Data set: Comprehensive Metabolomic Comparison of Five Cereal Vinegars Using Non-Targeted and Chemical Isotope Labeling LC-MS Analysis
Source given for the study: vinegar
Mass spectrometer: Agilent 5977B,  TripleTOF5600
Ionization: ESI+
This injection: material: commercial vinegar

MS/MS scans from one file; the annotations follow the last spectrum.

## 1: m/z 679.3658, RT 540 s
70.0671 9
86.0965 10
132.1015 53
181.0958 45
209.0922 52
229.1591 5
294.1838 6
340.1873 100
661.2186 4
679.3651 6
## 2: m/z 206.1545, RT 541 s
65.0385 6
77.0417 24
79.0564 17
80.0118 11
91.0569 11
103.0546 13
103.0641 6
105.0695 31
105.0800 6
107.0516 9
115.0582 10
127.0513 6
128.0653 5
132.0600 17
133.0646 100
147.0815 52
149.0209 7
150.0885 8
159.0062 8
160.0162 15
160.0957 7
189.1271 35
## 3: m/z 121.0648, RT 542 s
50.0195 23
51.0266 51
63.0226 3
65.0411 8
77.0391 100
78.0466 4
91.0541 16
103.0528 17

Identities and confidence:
1 (679.3658): Ion formula C32H51N6O10+; adduct and structure open. Likely class: Polypeptides.
Peak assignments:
  86.0965: C5H12N+
  132.1015: C6H14NO2+
  209.0922: C10H13N2O3+
  229.1591: C16H21O+
  340.1873: C16H26N3O5+
  679.3651: precursor
2 (206.1545): Ion formula C13H20NO+; adduct and structure open. Confidence 1.00.
Peak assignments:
  65.0385: C5H5+
  103.0546: C8H7+
  105.0695: C8H9+
  133.0646: C9H9O+ (loss of C4H11N)
  147.0815: C10H11O+ (loss of C3H9N)
  189.1271: C13H17O+ (loss of NH3)
3 (121.0648): Ion formula C8H9O+; adduct and structure open. Possibly formed in the source.
Peak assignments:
  77.0391: C6H5+ (loss of C2H4O)
  91.0541: C7H7+ (loss of CH2O)
